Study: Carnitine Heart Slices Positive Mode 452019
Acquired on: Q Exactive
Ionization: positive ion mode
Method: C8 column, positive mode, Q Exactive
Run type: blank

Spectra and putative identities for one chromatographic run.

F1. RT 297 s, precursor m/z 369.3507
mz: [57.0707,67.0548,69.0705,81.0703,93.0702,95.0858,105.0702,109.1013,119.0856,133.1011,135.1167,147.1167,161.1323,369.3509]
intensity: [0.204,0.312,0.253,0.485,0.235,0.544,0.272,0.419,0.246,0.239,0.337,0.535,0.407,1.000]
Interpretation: The ion is C27H45+. Class: Steroids and steroid derivatives.
Annotated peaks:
- 57.0707 = C4H9+
- 67.0548 = C5H7+
- 69.0705 = C5H9+
- 81.0703 = C6H9+
- 93.0702 = C7H9+
- 95.0858 = C7H11+
- 105.0702 = C8H9+
- 109.1013 = C8H13+
- 119.0856 = C9H11+
- 133.1011 = C10H13+
- 135.1167 = C10H15+
- 147.1167 = C11H15+
- 161.1323 = C12H17+
- 369.3509 = precursor

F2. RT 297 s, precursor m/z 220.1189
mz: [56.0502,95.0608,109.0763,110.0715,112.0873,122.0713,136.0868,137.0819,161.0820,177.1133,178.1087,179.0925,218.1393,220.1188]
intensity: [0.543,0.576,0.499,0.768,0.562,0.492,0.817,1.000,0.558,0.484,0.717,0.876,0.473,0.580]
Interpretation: Tentative composition C10H14N5O+.
Annotated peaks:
- 56.0502 = C3H6N+
- 95.0608 = C5H7N2+
- 109.0763 = C6H9N2+
- 110.0715 = C5H8N3+
- 112.0873 = C5H10N3+
- 122.0713 = C6H8N3+ (C4H6N2O lost)
- 136.0868 = C7H10N3+ (C3H4N2O lost)
- 137.0819 = C6H9N4+ (C4H5NO lost)
- 161.0820 = C8H9N4+ (C2H5NO lost)
- 178.1087 = C8H12N5+ (C2H2O lost)
- 179.0925 = C8H11N4O+ (C2H3N lost)
- 220.1188 = precursor

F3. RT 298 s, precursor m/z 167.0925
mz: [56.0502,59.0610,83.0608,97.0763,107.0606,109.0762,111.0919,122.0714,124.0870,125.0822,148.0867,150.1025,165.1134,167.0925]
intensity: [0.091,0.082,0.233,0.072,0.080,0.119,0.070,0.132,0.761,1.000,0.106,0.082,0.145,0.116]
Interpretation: Ion C7H11N4O+, likely [M+H]+ of C7H10N4O; structure open.
Possible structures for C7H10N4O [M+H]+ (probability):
- 6% CC(=O)Nc1nc(C)nc(C)n1 (in silico)
- 5% CC(=O)Nc1nnc(C)c(C)n1 (in silico)
- 4% N-[6-(methylamino)pyrimidin-4-yl]acetamide, CNc1cc(NC(C)=O)ncn1
- 85% something else
Annotated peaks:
- 56.0502 = C3H6N+
- 59.0610 = C2H7N2+
- 83.0608 = C4H7N2+ (C3H4N2O lost)
- 97.0763 = C5H9N2+ (C2H2N2O lost)
- 107.0606 = C6H7N2+ (CH4N2O lost)
- 109.0762 = C6H9N2+ (CH2N2O lost)
- 111.0919 = C6H11N2+ (CN2O lost)
- 122.0714 = C6H8N3+ (CH3NO lost)
- 124.0870 = C6H10N3+ (HNCO lost)
- 125.0822 = C5H9N4+ (C2H2O lost)
- 167.0925 = precursor

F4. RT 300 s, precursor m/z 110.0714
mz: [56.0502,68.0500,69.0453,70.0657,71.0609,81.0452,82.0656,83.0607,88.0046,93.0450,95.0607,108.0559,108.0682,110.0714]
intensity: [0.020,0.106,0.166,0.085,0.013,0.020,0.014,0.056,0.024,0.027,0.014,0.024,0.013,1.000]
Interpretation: The ion is C5H8N3+.
Annotated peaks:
- 56.0502 = C3H6N+ (C2H2N2 lost)
- 68.0500 = C4H6N+ (CH2N2 lost)
- 69.0453 = C3H5N2+ (C2H3N lost)
- 70.0657 = C4H8N+ (CN2 lost)
- 71.0609 = C3H7N2+ (C2HN lost)
- 81.0452 = C4H5N2+ (CH3N lost)
- 83.0607 = C4H7N2+ (HCN lost)
- 93.0450 = C5H5N2+ (NH3 lost)

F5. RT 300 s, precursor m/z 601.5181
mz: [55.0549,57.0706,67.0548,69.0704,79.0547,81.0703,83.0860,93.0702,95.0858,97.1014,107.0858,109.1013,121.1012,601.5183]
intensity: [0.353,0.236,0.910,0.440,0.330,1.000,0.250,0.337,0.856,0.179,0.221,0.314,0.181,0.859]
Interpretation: The ion is C39H69O4+. Class: Glycerolipids.
Annotated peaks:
- 55.0549 = C4H7+
- 57.0706 = C4H9+
- 67.0548 = C5H7+
- 69.0704 = C5H9+
- 79.0547 = C6H7+
- 81.0703 = C6H9+
- 83.0860 = C6H11+
- 93.0702 = C7H9+
- 95.0858 = C7H11+
- 97.1014 = C7H13+
- 107.0858 = C8H11+
- 109.1013 = C8H13+
- 121.1012 = C9H13+
- 601.5183 = precursor

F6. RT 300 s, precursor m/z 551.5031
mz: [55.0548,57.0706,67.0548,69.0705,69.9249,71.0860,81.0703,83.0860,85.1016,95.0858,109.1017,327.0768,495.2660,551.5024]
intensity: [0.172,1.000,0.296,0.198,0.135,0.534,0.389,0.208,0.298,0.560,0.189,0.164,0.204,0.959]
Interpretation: The ion is C35H67O4+.
Annotated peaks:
- 55.0548 = C4H7+
- 57.0706 = C4H9+
- 67.0548 = C5H7+
- 69.0705 = C5H9+
- 71.0860 = C5H11+
- 81.0703 = C6H9+
- 83.0860 = C6H11+
- 85.1016 = C6H13+
- 95.0858 = C7H11+
- 109.1017 = C8H13+
- 551.5024 = precursor

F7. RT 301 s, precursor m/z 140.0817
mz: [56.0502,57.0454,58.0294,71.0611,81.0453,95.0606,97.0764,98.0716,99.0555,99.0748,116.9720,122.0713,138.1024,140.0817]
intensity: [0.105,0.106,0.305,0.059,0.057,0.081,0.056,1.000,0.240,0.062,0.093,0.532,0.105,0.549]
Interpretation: Ion C6H10N3O+, likely [M+H]+ of C6H9N3O; structure open.
Annotated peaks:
- 56.0502 = C3H6N+ (C3H4N2O lost)
- 57.0454 = C2H5N2+ (C4H5NO lost)
- 58.0294 = C2H4NO+ (C4H6N2 lost)
- 71.0611 = C3H7N2+ (C3H3NO lost)
- 81.0453 = C4H5N2+ (C2H5NO lost)
- 95.0606 = C5H7N2+ (CH3NO lost)
- 97.0764 = C5H9N2+ (HNCO lost)
- 98.0716 = C4H8N3+ (C2H2O lost)
- 99.0555 = C4H7N2O+ (C2H3N lost)
- 122.0713 = C6H8N3+ (H2O lost)
- 140.0817 = precursor

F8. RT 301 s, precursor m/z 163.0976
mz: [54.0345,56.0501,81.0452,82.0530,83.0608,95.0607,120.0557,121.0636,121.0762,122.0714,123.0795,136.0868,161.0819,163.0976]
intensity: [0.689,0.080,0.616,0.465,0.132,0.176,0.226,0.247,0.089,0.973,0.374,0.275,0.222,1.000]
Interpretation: The ion is C8H11N4+.
Annotated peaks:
- 54.0345 = C3H4N+
- 56.0501 = C3H6N+
- 81.0452 = C4H5N2+ (C4H6N2 lost)
- 83.0608 = C4H7N2+ (C4H4N2 lost)
- 95.0607 = C5H7N2+ (C3H4N2 lost)
- 120.0557 = C6H6N3+ (C2H5N lost)
- 121.0636 = C6H7N3+•
- 121.0762 = C7H9N2+ (CH2N2 lost)
- 122.0714 = C6H8N3+ (C2H3N lost)
- 123.0795 = C6H9N3+•
- 136.0868 = C7H10N3+ (HCN lost)
- 163.0976 = precursor

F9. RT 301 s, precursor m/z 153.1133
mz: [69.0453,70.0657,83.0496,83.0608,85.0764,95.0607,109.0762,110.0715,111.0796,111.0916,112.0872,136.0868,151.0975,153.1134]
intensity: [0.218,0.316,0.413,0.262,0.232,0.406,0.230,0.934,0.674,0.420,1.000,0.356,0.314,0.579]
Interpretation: The ion is C7H13N4+.
Annotated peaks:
- 69.0453 = C3H5N2+ (C4H8N2 lost)
- 70.0657 = C4H8N+ (C3H5N3 lost)
- 83.0608 = C4H7N2+ (C3H6N2 lost)
- 85.0764 = C4H9N2+ (C3H4N2 lost)
- 95.0607 = C5H7N2+ (C2H6N2 lost)
- 109.0762 = C6H9N2+ (CH4N2 lost)
- 110.0715 = C5H8N3+ (C2H5N lost)
- 111.0916 = C6H11N2+ (CH2N2 lost)
- 112.0872 = C5H10N3+ (C2H3N lost)
- 136.0868 = C7H10N3+ (NH3 lost)
- 153.1134 = precursor

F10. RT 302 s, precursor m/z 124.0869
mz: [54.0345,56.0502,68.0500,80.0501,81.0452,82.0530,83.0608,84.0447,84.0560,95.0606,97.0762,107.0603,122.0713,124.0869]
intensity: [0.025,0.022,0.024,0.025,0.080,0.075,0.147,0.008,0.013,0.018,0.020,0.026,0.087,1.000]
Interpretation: The ion is C6H10N3+.
Annotated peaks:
- 54.0345 = C3H4N+ (C3H6N2 lost)
- 56.0502 = C3H6N+ (C3H4N2 lost)
- 68.0500 = C4H6N+ (C2H4N2 lost)
- 80.0501 = C5H6N+ (CH4N2 lost)
- 81.0452 = C4H5N2+ (C2H5N lost)
- 83.0608 = C4H7N2+ (C2H3N lost)
- 84.0560 = C3H6N3+ (C3H4 lost)
- 95.0606 = C5H7N2+ (CH3N lost)
- 97.0762 = C5H9N2+ (HCN lost)
- 107.0603 = C6H7N2+ (NH3 lost)
- 124.0869 = precursor

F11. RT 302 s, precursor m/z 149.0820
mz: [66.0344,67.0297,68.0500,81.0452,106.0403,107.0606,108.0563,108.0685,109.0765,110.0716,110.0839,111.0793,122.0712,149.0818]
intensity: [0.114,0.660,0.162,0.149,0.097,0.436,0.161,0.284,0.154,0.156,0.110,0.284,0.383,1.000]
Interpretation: The ion is C7H9N4+.
Annotated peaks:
- 66.0344 = C4H4N+ (C3H5N3 lost)
- 67.0297 = C3H3N2+ (C4H6N2 lost)
- 68.0500 = C4H6N+ (C3H3N3 lost)
- 81.0452 = C4H5N2+ (C3H4N2 lost)
- 106.0403 = C5H4N3+ (C2H5N lost)
- 107.0606 = C6H7N2+ (CH2N2 lost)
- 108.0563 = C5H6N3+ (C2H3N lost)
- 108.0685 = C6H8N2+•
- 109.0765 = C6H9N2+ (CN2 lost)
- 110.0716 = C5H8N3+ (C2HN lost)
- 122.0712 = C6H8N3+ (HCN lost)

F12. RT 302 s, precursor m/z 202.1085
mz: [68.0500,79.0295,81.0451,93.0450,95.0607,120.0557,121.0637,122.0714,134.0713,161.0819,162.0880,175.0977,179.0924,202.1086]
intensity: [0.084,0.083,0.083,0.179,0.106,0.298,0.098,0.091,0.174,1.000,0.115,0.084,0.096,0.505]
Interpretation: The ion is C10H12N5+.
Annotated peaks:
- 68.0500 = C4H6N+
- 79.0295 = C4H3N2+
- 81.0451 = C4H5N2+
- 93.0450 = C5H5N2+
- 95.0607 = C5H7N2+
- 120.0557 = C6H6N3+ (C4H6N2 lost)
- 122.0714 = C6H8N3+ (C4H4N2 lost)
- 134.0713 = C7H8N3+ (C3H4N2 lost)
- 161.0819 = C8H9N4+ (C2H3N lost)
- 175.0977 = C9H11N4+ (HCN lost)
- 202.1086 = precursor

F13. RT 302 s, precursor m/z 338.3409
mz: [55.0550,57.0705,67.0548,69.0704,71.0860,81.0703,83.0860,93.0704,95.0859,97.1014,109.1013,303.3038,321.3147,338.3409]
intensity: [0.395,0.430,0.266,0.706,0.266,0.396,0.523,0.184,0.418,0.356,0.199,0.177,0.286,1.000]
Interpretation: C22H43NO, seen as [M+H]+: FA 22:1 amide.
Annotated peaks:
- 55.0550 = C4H7+
- 57.0705 = C4H9+
- 67.0548 = C5H7+
- 69.0704 = C5H9+
- 71.0860 = C5H11+
- 81.0703 = C6H9+
- 83.0860 = C6H11+
- 93.0704 = C7H9+
- 95.0859 = C7H11+
- 97.1014 = C7H13+
- 109.1013 = C8H13+
- 338.3409 = precursor

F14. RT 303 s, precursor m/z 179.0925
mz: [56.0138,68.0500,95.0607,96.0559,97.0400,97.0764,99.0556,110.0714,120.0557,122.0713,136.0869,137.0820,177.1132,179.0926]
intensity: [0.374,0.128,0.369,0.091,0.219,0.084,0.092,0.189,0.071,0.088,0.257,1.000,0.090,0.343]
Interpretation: The ion is C8H11N4O+.
Annotated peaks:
- 56.0138 = C2H2NO+
- 68.0500 = C4H6N+
- 95.0607 = C5H7N2+ (C3H4N2O lost)
- 96.0559 = C4H6N3+ (C4H5NO lost)
- 97.0400 = C4H5N2O+ (C4H6N2 lost)
- 97.0764 = C5H9N2+ (C3H2N2O lost)
- 99.0556 = C4H7N2O+ (C4H4N2 lost)
- 110.0714 = C5H8N3+ (C3H3NO lost)
- 120.0557 = C6H6N3+ (C2H5NO lost)
- 122.0713 = C6H8N3+ (C2H3NO lost)
- 136.0869 = C7H10N3+ (HNCO lost)
- 137.0820 = C6H9N4+ (C2H2O lost)
- 179.0926 = precursor

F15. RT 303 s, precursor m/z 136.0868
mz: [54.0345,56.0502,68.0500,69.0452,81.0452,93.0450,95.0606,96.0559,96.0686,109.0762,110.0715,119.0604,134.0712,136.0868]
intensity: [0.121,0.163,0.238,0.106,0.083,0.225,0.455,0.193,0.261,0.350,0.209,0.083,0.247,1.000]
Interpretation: The ion is C7H10N3+.
Annotated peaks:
- 54.0345 = C3H4N+ (C4H6N2 lost)
- 56.0502 = C3H6N+ (C4H4N2 lost)
- 68.0500 = C4H6N+ (C3H4N2 lost)
- 69.0452 = C3H5N2+ (C4H5N lost)
- 81.0452 = C4H5N2+ (C3H5N lost)
- 93.0450 = C5H5N2+ (C2H5N lost)
- 95.0606 = C5H7N2+ (C2H3N lost)
- 96.0559 = C4H6N3+ (C3H4 lost)
- 109.0762 = C6H9N2+ (HCN lost)
- 110.0715 = C5H8N3+ (C2H2 lost)
- 119.0604 = C7H7N2+ (NH3 lost)
- 136.0868 = precursor

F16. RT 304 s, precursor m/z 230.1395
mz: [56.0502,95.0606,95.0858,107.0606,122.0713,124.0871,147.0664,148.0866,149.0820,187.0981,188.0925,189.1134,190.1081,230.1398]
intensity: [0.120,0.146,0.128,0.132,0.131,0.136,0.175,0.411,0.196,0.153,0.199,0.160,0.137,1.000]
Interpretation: The ion is C12H16N5+. This ion alone may not settle the call.
Annotated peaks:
- 56.0502 = C3H6N+
- 95.0606 = C5H7N2+
- 95.0858 = C7H11+
- 107.0606 = C6H7N2+
- 122.0713 = C6H8N3+
- 124.0871 = C6H10N3+
- 147.0664 = C7H7N4+ (C5H9N lost)
- 148.0866 = C8H10N3+ (C4H6N2 lost)
- 149.0820 = C7H9N4+ (C5H7N lost)
- 187.0981 = C10H11N4+ (C2H5N lost)
- 189.1134 = C10H13N4+ (C2H3N lost)
- 230.1398 = precursor

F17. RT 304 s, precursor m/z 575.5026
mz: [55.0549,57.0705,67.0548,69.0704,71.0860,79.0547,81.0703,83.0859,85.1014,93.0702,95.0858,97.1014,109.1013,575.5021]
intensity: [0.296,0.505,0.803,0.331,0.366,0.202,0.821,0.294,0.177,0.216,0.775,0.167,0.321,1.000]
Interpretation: The ion is C37H67O4+.
Annotated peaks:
- 55.0549 = C4H7+
- 57.0705 = C4H9+
- 67.0548 = C5H7+
- 69.0704 = C5H9+
- 71.0860 = C5H11+
- 79.0547 = C6H7+
- 81.0703 = C6H9+
- 83.0859 = C6H11+
- 85.1014 = C6H13+
- 93.0702 = C7H9+
- 95.0858 = C7H11+
- 97.1014 = C7H13+
- 109.1013 = C8H13+
- 575.5021 = precursor

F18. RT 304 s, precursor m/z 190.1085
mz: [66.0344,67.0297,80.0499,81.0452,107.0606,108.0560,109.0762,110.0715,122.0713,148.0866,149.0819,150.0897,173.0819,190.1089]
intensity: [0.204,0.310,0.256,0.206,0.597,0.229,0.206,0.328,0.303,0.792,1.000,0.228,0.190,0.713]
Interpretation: The ion is C9H12N5+.
Annotated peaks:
- 66.0344 = C4H4N+
- 67.0297 = C3H3N2+
- 80.0499 = C5H6N+
- 81.0452 = C4H5N2+
- 107.0606 = C6H7N2+ (C3H5N3 lost)
- 108.0560 = C5H6N3+ (C4H6N2 lost)
- 109.0762 = C6H9N2+ (C3H3N3 lost)
- 110.0715 = C5H8N3+ (C4H4N2 lost)
- 122.0713 = C6H8N3+ (C3H4N2 lost)
- 148.0866 = C8H10N3+ (CH2N2 lost)
- 149.0819 = C7H9N4+ (C2H3N lost)
- 173.0819 = C9H9N4+ (NH3 lost)
- 190.1089 = precursor

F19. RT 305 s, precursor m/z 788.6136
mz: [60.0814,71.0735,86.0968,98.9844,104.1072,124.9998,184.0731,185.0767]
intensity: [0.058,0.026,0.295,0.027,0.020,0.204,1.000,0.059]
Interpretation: Fragments are those of a phosphatidylcholine. Mass fits PC 36:1, C44H86NO8P, as [M+H]+. Sum composition; the individual chains are not resolved.
Annotated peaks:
- 60.0814 = C3H10N+
- 86.0968 = C5H12N+
- 124.9998 = C2H6O4P+
- 184.0731 = C5H15NO4P+

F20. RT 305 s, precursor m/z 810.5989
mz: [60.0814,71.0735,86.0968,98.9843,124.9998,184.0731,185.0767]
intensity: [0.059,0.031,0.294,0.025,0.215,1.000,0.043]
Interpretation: phosphatidylcholine; PC 38:4; C46H84NO8P; [M+H]+. Sum composition; the individual chains are not resolved.
Annotated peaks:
- 60.0814 = C3H10N+
- 86.0968 = C5H12N+
- 124.9998 = C2H6O4P+
- 184.0731 = C5H15NO4P+

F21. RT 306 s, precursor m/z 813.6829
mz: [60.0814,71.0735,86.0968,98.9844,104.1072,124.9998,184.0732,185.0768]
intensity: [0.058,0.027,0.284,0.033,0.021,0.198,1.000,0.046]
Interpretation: sphingomyelin; SM 42:2;O2; C47H93N2O6P; [M+H]+. Sum composition; the individual chains are not resolved.
Annotated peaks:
- 60.0814 = C3H10N+
- 86.0968 = C5H12N+
- 124.9998 = C2H6O4P+
- 184.0732 = C5H15NO4P+

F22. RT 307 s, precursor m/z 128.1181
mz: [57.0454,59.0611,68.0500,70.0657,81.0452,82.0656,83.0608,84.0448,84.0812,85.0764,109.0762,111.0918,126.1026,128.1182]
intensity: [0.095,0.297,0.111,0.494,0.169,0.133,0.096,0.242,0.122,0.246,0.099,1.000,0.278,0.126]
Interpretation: The ion is C6H14N3+.
Annotated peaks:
- 57.0454 = C2H5N2+ (C4H9N lost)
- 59.0611 = C2H7N2+ (C4H7N lost)
- 68.0500 = C4H6N+ (C2H8N2 lost)
- 70.0657 = C4H8N+ (C2H6N2 lost)
- 82.0656 = C5H8N+ (CH6N2 lost)
- 83.0608 = C4H7N2+ (C2H7N lost)
- 84.0812 = C5H10N+ (CH4N2 lost)
- 85.0764 = C4H9N2+ (C2H5N lost)
- 111.0918 = C6H11N2+ (NH3 lost)
- 128.1182 = precursor

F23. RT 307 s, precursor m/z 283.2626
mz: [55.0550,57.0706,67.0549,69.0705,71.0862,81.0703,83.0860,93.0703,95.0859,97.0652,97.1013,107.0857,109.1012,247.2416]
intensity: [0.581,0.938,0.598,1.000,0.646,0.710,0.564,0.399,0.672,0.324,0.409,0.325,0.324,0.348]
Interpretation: Tentative: FA 18:1 (C18H34O2, [M+H]+).
Annotated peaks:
- 55.0550 = C4H7+
- 57.0706 = C4H9+
- 67.0549 = C5H7+
- 69.0705 = C5H9+
- 71.0862 = C5H11+
- 81.0703 = C6H9+
- 83.0860 = C6H11+
- 93.0703 = C7H9+
- 95.0859 = C7H11+
- 97.0652 = C6H9O+
- 97.1013 = C7H13+
- 107.0857 = C8H11+
- 109.1012 = C8H13+
- 247.2416 = C18H31+ (2 H2O lost)

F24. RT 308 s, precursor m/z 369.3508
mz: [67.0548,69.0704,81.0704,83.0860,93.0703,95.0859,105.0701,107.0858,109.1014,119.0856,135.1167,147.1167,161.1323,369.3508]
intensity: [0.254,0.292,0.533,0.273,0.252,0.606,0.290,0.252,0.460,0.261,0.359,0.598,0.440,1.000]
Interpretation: The ion is C27H45+. Class: Steroids and steroid derivatives.
Annotated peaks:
- 67.0548 = C5H7+
- 69.0704 = C5H9+
- 81.0704 = C6H9+
- 83.0860 = C6H11+
- 93.0703 = C7H9+
- 95.0859 = C7H11+
- 105.0701 = C8H9+
- 107.0858 = C8H11+
- 109.1014 = C8H13+
- 119.0856 = C9H11+
- 135.1167 = C10H15+
- 147.1167 = C11H15+
- 161.1323 = C12H17+
- 369.3508 = precursor

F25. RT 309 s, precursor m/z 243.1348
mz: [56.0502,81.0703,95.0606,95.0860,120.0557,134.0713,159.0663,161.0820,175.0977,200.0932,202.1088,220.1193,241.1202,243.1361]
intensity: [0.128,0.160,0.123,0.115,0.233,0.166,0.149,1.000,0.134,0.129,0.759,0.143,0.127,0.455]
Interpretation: The ion is C12H15N6+. This ion alone may not settle the call.
Annotated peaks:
- 56.0502 = C3H6N+
- 81.0703 = C6H9+
- 95.0606 = C5H7N2+
- 95.0860 = C7H11+
- 120.0557 = C6H6N3+
- 134.0713 = C7H8N3+
- 159.0663 = C8H7N4+ (C4H8N2 lost)
- 161.0820 = C8H9N4+ (C4H6N2 lost)
- 175.0977 = C9H11N4+ (C3H4N2 lost)
- 200.0932 = C10H10N5+ (C2H5N lost)
- 202.1088 = C10H12N5+ (C2H3N lost)
- 243.1361 = precursor

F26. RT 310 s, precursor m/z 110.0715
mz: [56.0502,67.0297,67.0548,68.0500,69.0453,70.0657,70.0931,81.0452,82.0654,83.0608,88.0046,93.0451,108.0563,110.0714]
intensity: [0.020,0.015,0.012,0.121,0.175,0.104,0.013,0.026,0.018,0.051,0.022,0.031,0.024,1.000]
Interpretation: The ion is C5H8N3+.
Annotated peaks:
- 56.0502 = C3H6N+ (C2H2N2 lost)
- 67.0297 = C3H3N2+ (C2H5N lost)
- 68.0500 = C4H6N+ (CH2N2 lost)
- 69.0453 = C3H5N2+ (C2H3N lost)
- 70.0657 = C4H8N+ (CN2 lost)
- 81.0452 = C4H5N2+ (CH3N lost)
- 83.0608 = C4H7N2+ (HCN lost)
- 93.0451 = C5H5N2+ (NH3 lost)
- 110.0714 = precursor

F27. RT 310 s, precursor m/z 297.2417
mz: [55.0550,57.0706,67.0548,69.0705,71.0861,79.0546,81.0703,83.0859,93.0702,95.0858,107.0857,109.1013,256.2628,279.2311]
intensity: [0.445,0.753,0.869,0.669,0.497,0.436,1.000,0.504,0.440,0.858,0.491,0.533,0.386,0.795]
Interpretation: The ion is C18H33O3+.
Annotated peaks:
- 55.0550 = C4H7+
- 57.0706 = C4H9+
- 67.0548 = C5H7+
- 69.0705 = C5H9+
- 71.0861 = C5H11+
- 79.0546 = C6H7+
- 81.0703 = C6H9+
- 83.0859 = C6H11+
- 93.0702 = C7H9+
- 95.0858 = C7H11+
- 107.0857 = C8H11+
- 109.1013 = C8H13+

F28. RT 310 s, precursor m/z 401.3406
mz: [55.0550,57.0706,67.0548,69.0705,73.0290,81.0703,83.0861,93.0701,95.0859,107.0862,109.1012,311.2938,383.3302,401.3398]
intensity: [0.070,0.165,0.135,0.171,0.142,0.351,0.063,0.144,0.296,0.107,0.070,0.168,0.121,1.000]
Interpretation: [M+H]+ of C27H44O2. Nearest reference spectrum 7-Oxocholesterol, OC1CCC2(C)C(=CC(=O)C3C2CCC2(C)C(C(C)CCCC(C)C)CCC32)C1; the fit is partial, so an isomer is as likely.
Annotated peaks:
- 55.0550 = C4H7+
- 57.0706 = C4H9+
- 67.0548 = C5H7+
- 69.0705 = C5H9+
- 81.0703 = C6H9+
- 83.0861 = C6H11+
- 93.0701 = C7H9+
- 95.0859 = C7H11+
- 107.0862 = C8H11+
- 109.1012 = C8H13+
- 383.3302 = C27H43O+ (H2O lost)
- 401.3398 = precursor

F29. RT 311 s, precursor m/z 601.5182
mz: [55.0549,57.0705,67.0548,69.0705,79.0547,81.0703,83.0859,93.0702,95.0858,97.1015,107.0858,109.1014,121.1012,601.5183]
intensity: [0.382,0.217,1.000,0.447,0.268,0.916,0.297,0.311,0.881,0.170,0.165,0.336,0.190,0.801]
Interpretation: The ion is C39H69O4+.
Annotated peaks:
- 55.0549 = C4H7+
- 57.0705 = C4H9+
- 67.0548 = C5H7+
- 69.0705 = C5H9+
- 79.0547 = C6H7+
- 81.0703 = C6H9+
- 83.0859 = C6H11+
- 93.0702 = C7H9+
- 95.0858 = C7H11+
- 97.1015 = C7H13+
- 107.0858 = C8H11+
- 109.1014 = C8H13+
- 121.1012 = C9H13+
- 601.5183 = precursor

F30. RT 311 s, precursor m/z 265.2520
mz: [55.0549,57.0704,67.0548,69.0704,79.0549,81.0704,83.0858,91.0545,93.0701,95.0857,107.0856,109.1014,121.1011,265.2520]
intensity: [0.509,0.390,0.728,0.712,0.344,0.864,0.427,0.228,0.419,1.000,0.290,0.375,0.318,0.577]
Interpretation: The ion is C18H33O+.
Annotated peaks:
- 55.0549 = C4H7+
- 57.0704 = C4H9+
- 67.0548 = C5H7+
- 69.0704 = C5H9+
- 79.0549 = C6H7+
- 81.0704 = C6H9+
- 83.0858 = C6H11+
- 91.0545 = C7H7+
- 93.0701 = C7H9+
- 95.0857 = C7H11+
- 107.0856 = C8H11+
- 109.1014 = C8H13+
- 121.1011 = C9H13+
- 265.2520 = precursor

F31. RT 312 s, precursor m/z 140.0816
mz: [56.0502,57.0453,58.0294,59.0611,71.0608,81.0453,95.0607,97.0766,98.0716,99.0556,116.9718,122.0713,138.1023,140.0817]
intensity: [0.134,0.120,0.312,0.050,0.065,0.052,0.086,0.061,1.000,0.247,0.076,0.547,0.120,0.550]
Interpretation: Ion C6H10N3O+, likely [M+H]+ of C6H9N3O; structure open.
Annotated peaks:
- 56.0502 = C3H6N+ (C3H4N2O lost)
- 57.0453 = C2H5N2+ (C4H5NO lost)
- 58.0294 = C2H4NO+ (C4H6N2 lost)
- 59.0611 = C2H7N2+ (C4H3NO lost)
- 71.0608 = C3H7N2+ (C3H3NO lost)
- 81.0453 = C4H5N2+ (C2H5NO lost)
- 95.0607 = C5H7N2+ (CH3NO lost)
- 97.0766 = C5H9N2+ (HNCO lost)
- 98.0716 = C4H8N3+ (C2H2O lost)
- 99.0556 = C4H7N2O+ (C2H3N lost)
- 122.0713 = C6H8N3+ (H2O lost)
- 140.0817 = precursor

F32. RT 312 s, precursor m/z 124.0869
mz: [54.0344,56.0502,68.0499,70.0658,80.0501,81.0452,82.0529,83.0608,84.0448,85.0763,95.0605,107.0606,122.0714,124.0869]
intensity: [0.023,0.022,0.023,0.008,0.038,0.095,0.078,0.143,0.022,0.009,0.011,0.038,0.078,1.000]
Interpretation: The ion is C6H10N3+.
Annotated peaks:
- 54.0344 = C3H4N+ (C3H6N2 lost)
- 56.0502 = C3H6N+ (C3H4N2 lost)
- 68.0499 = C4H6N+ (C2H4N2 lost)
- 70.0658 = C4H8N+ (C2H2N2 lost)
- 80.0501 = C5H6N+ (CH4N2 lost)
- 81.0452 = C4H5N2+ (C2H5N lost)
- 83.0608 = C4H7N2+ (C2H3N lost)
- 85.0763 = C4H9N2+ (C2HN lost)
- 95.0605 = C5H7N2+ (CH3N lost)
- 107.0606 = C6H7N2+ (NH3 lost)
- 124.0869 = precursor

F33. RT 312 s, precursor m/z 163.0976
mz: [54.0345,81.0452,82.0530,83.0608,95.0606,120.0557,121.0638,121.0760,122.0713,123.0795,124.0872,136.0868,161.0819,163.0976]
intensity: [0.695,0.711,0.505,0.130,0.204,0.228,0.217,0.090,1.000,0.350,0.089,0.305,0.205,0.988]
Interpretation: The ion is C8H11N4+.
Annotated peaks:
- 54.0345 = C3H4N+
- 81.0452 = C4H5N2+ (C4H6N2 lost)
- 83.0608 = C4H7N2+ (C4H4N2 lost)
- 95.0606 = C5H7N2+ (C3H4N2 lost)
- 120.0557 = C6H6N3+ (C2H5N lost)
- 121.0638 = C6H7N3+•
- 121.0760 = C7H9N2+ (CH2N2 lost)
- 122.0713 = C6H8N3+ (C2H3N lost)
- 123.0795 = C6H9N3+•
- 124.0872 = C6H10N3+ (C2HN lost)
- 136.0868 = C7H10N3+ (HCN lost)
- 163.0976 = precursor
